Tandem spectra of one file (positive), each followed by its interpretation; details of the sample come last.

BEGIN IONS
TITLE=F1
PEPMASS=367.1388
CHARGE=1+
55.0551 4 C4H7+
67.0550 4 C5H7+
69.0343 12 C4H5O+
69.0708 4
79.0549 5 C6H7+
81.0706 5 C6H9+
83.0498 8 C5H7O+
91.0547 6 C7H7+
93.0704 4 C7H9+
105.0704 5 C8H9+
107.0860 4
111.0444 7 C6H7O2+
147.0444 6 C9H7O2+
162.0677 7
163.0391 7 C9H7O3+
175.0390 5 C10H7O3+
178.0624 8
190.0625 24 C11H10O3+•
191.0340 7 C10H7O4+
193.0862 14 C11H13O3+
206.0575 8
221.0809 100 C12H13O4+
END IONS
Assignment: Ion formula C18H23O8+; adduct and structure open. Collision energy 27.5.

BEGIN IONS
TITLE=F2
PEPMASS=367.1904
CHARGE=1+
67.0551 37 C5H7+
79.0549 27 C6H7+
81.0341 19 C5H5O+
81.0705 25 C6H9+
91.0548 39 C7H7+
93.0704 26 C7H9+
95.0133 49 C5H3O2+
95.0497 100 C6H7O+
105.0703 38 C8H9+
107.0860 45 C8H11+
119.0859 26 C9H11+
121.0287 61 C7H5O2+
131.0857 26 C10H11+
133.1013 18 C10H13+
143.0856 20 C11H11+
145.1011 29 C11H13+
157.1013 22 C12H13+
159.1168 23 C12H15+
175.0391 49 C10H7O3+
229.0857 18 C14H13O3+
247.0954 21
367.1900 33 precursor
END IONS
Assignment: Ion formula C23H27O4+; adduct and structure open. Collision energy 27.5.

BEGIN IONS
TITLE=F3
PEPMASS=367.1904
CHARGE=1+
67.0552 27 C5H7+
79.0551 19 C6H7+
81.0343 18 C5H5O+
81.0705 14 C6H9+
91.0548 28 C7H7+
93.0706 19 C7H9+
95.0133 51 C5H3O2+
95.0497 100 C6H7O+
105.0704 32 C8H9+
107.0860 40 C8H11+
119.0859 23 C9H11+
131.0858 24 C10H11+
133.1012 19 C10H13+
143.0856 22 C11H11+
145.1014 27 C11H13+
157.1014 19 C12H13+
159.0809 17 C11H11O+
159.1171 23 C12H15+
215.1436 20 C15H19O+
243.1749 18 C17H23O+
321.1849 15 C22H25O2+ loss of CH2O2
367.1909 37 precursor
END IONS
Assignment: Ion formula C23H27O4+; adduct and structure open. Collision energy 27.5.

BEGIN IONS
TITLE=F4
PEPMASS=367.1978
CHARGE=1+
70.0645 33 C4H8N+
81.0439 5 C4H5N2+
81.0690 12
108.0542 26
110.0698 3
120.0541 10
125.0692 4
136.0487 31
160.0872 4
177.1135 16
205.1085 21 C10H13N4O+
206.1286 6 C11H16N3O+
233.1033 31 C11H13N4O2+
234.1244 4
285.1714 3
303.1823 3
313.1655 6 C17H21N4O2+ loss of 3 H2O
321.1920 4
331.1763 18 C17H23N4O3+ loss of 2 H2O
349.1870 100 C17H25N4O4+ loss of H2O
350.1899 4
367.1977 36 precursor
END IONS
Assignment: C17H27N4O5+; most likely C17H26N4O5 as [M+H]+. No structure assigned. Class: Carboxylic acids and derivatives. Collision energy 27.5.

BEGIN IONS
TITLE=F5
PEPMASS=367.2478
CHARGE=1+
55.0187 6 C3H3O+
55.0551 27 C4H7+
57.0343 10 C3H5O+
67.0551 23 C5H7+
69.0707 25 C5H9+
71.0863 32 C5H11+
79.0549 18 C6H7+
81.0706 20 C6H9+
83.0862 7 C6H11+
91.0548 10 C7H7+
93.0704 15 C7H9+
95.0497 7 C6H7O+
95.0860 10 C7H11+
97.1017 10 C7H13+
99.0810 26 C6H11O+
107.0860 9 C8H11+
109.1016 7 C8H13+
121.1012 7 C9H13+
125.0961 10 C8H13O+
275.2007 9 C18H27O2+ loss of C3H8O3
293.2111 100 C18H29O3+ loss of C3H6O2
367.2480 31 precursor
END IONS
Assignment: Ion formula C21H35O5+; adduct and structure open. Collision energy 27.5.

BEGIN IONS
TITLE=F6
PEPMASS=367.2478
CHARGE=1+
55.0188 8 C3H3O+
55.0551 26 C4H7+
57.0344 9 C3H5O+
67.0551 33 C5H7+
69.0707 26 C5H9+
71.0863 23 C5H11+
79.0550 23 C6H7+
81.0706 30 C6H9+
91.0548 17 C7H7+
93.0704 18 C7H9+
95.0497 10 C6H7O+
95.0861 16 C7H11+
97.1019 8 C7H13+
99.0810 19 C6H11O+
105.0703 15 C8H9+
107.0859 12 C8H11+
109.1015 13 C8H13+
121.1014 8 C9H13+
133.1013 14 C10H13+
275.2007 16 C18H27O2+ loss of C3H8O3
293.2111 100 C18H29O3+ loss of C3H6O2
367.2522 38 precursor
END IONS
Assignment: Ion formula C21H35O5+; adduct and structure open. Collision energy 27.5.

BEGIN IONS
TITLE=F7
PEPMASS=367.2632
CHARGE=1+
67.0551 49 C5H7+
69.0707 34 C5H9+
79.0550 37 C6H7+
81.0706 53 C6H9+
91.0548 53 C7H7+
93.0705 78 C7H9+
95.0497 42 C6H7O+
95.0861 63 C7H11+
105.0703 96 C8H9+
107.0860 78 C8H11+
109.1017 43 C8H13+
119.0858 100 C9H11+
121.1014 47 C9H13+
131.0857 65 C10H11+
133.1014 60 C10H13+
143.0856 48 C11H11+
145.1013 79 C11H13+
157.1013 58 C12H13+
159.1173 36 C12H15+
161.0962 44 C11H13O+
171.1167 28 C13H15+
173.1325 29 C13H17+
END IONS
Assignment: Ion formula C25H35O2+; adduct and structure open. Class: Prenol lipids. Collision energy 27.5.
Structure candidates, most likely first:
  CC(C=O)=CC=CC=C(C)C=CC=C(C)C=CC1C(C)=CC(O)CC1(C)C as [M+H]+ 0.19
  CC(C=O)=CC=CC=C(C)C=CC=C(C)C=CC1(O)C(C)(C)CCCC1(C)O as [M+H-H2O]+ 0.08
  something else 0.73

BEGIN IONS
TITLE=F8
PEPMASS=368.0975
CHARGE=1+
69.0344 2
85.0292 7 C4H5O2+
97.0288 2
132.0446 9 C8H6NO+
178.0500 68 C9H8NO3+
206.0449 100 C10H8NO4+
END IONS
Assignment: Ion formula C16H18NO9+; adduct and structure open. Collision energy 27.5.

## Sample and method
Species named by the depositors: Citrus trifoliata
Instrument: Q Exactive
Project: Reference metabolome of Citrus trifoliata, several tissues, redundant spectra removed
